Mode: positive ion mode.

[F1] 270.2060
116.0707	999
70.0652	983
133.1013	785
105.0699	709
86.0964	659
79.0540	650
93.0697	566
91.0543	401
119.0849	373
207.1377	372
Composition C15H28NO3+; not identified further. Class: Carboxylic acids and derivatives. RT = 5.6 min CE 60.
Peak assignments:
- 70.0652 C4H8N+
- 79.0540 C6H7+ (loss of C9H21NO3)
- 86.0964 C5H12N+ (loss of C10H16O3)
- 91.0543 C7H7+ (loss of C8H21NO3)
- 93.0697 C7H9+ (loss of C8H19NO3)
- 105.0699 C8H9+ (loss of C7H19NO3)
- 116.0707 C5H10NO2+ (loss of C10H18O)
- 119.0849 C9H11+ (loss of C6H17NO3)
- 133.1013 C10H13+ (loss of C5H15NO3)
- 207.1377 C13H19O2+ (loss of C2H9NO)

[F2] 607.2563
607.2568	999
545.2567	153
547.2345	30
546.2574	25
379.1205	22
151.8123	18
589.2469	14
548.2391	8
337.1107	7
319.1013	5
Tentative composition C25H44NaO15+. RT = 5.6 min CE 60.
Peak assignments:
- 337.1107 C11H22NaO10+
- 379.1205 C13H24NaO11+
- 545.2567 C24H42NaO12+ (loss of CH2O3)
- 547.2345 C23H40NaO13+ (loss of C2H4O2)
- 589.2469 C25H42NaO14+ (loss of H2O)
- 607.2568 precursor

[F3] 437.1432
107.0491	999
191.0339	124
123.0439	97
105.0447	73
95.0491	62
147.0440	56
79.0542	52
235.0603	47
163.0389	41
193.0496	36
[M+H]+ of C21H24O10. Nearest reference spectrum Nothofagin, O=C(CCc1ccc(O)cc1)c1c(O)cc(O)c(C2OC(CO)C(O)C(O)C2O)c1O; the fit is partial, so an isomer is as likely. Could also be Coatlin A (O=C(c1ccc(O)c(C2OC(CO)C(O)C(O)C2O)c1O)C(O)Cc1ccc(O)cc1). Belongs to Linear 1,3-diarylpropanoids. RT = 5.7 min CE 60.
Peak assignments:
- 79.0542 C6H7+
- 95.0491 C6H7O+
- 107.0491 C7H7O+
- 123.0439 C7H7O2+
- 147.0440 C9H7O2+
- 163.0389 C9H7O3+
- 193.0496 C10H9O4+
- 235.0603 C12H11O5+

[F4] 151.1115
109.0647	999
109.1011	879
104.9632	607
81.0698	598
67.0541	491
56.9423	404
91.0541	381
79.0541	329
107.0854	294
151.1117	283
Composition C10H15O+; not identified further. RT = 5.7 min CE 60.
Peak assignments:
- 67.0541 C5H7+ (loss of C5H8O)
- 79.0541 C6H7+ (loss of C4H8O)
- 81.0698 C6H9+ (loss of C4H6O)
- 91.0541 C7H7+ (loss of C3H8O)
- 107.0854 C8H11+ (loss of C2H4O)
- 109.0647 C7H9O+ (loss of C3H6)
- 109.1011 C8H13+ (loss of C2H2O)
- 151.1117 precursor

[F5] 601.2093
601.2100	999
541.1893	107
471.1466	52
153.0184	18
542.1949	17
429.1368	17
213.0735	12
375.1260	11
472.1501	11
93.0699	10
C25H38NaO15+; most likely C25H38O15 as [M+Na]+. No structure assigned. RT = 5.6 min CE 60.
Peak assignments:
- 93.0699 C7H9+
- 153.0184 C7H5O4+
- 213.0735 C8H14NaO5+
- 375.1260 C14H24NaO10+
- 429.1368 C17H26NaO11+ (loss of C8H12O4)
- 471.1466 C19H28NaO12+ (loss of C6H10O3)
- 541.1893 C23H34NaO13+ (loss of C2H4O2)
- 601.2100 precursor

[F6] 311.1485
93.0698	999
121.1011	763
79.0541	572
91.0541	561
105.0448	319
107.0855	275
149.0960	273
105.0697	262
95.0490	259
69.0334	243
Composition C16H23O6+; not identified further. RT = 5.6 min CE 60.
Peak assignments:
- 69.0334 C4H5O+
- 79.0541 C6H7+
- 91.0541 C7H7+
- 93.0698 C7H9+
- 95.0490 C6H7O+
- 105.0697 C8H9+
- 107.0855 C8H11+
- 121.1011 C9H13+ (loss of C7H10O6)
- 149.0960 C10H13O+ (loss of C6H10O5)

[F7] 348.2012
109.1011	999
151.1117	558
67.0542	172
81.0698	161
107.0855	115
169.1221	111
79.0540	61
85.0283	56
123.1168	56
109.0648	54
C16H30NO7+; most likely C16H26O7 as [M+NH4]+. No structure assigned. RT = 5.6 min CE 60.
Peak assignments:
- 67.0542 C5H7+
- 79.0540 C6H7+
- 81.0698 C6H9+
- 85.0283 C4H5O2+
- 107.0855 C8H11+
- 109.0648 C7H9O+
- 109.1011 C8H13+
- 123.1168 C9H15+
- 151.1117 C10H15O+ (loss of C6H15NO6)
- 169.1221 C10H17O2+ (loss of C6H13NO5)

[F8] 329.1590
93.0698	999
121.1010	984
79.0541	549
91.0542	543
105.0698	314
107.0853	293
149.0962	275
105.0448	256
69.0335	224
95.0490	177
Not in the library, but it fragments like [(2S,3R,4S,5S,6R)-3,4,5-trihydroxy-6-(hydroxymethyl)oxan-2-yl] (2E,6E)-8-hydroxy-2,6-dimethylocta-2,6-dienoate (CC(=CCO)CCC=C(C)C(=O)OC1OC(CO)C(O)C(O)C1O) offset by -18.0106 = -H2O. 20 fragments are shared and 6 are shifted. Ion formula C16H25O7+. The scaffold is a hypothesis. RT = 5.6 min CE 60.
Peak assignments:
- 79.0541 C6H7+
- 91.0542 C7H7+
- 93.0698 C7H9+
- 95.0490 C6H7O+
- 105.0698 C8H9+
- 107.0853 C8H11+
- 121.1010 C9H13+
- 149.0962 C10H13O+ (loss of C6H12O6)

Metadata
Organism or sample type: Quercus ilex
MS platform: Thermo Q Exactive Orbitrap
Study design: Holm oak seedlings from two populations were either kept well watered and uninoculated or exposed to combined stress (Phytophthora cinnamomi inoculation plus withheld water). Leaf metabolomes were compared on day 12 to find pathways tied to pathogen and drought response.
Treatment: combined stress (P. cinnamomi inoculation plus drought)
Material: leaf
Time: day 12
Method: positive mode
Run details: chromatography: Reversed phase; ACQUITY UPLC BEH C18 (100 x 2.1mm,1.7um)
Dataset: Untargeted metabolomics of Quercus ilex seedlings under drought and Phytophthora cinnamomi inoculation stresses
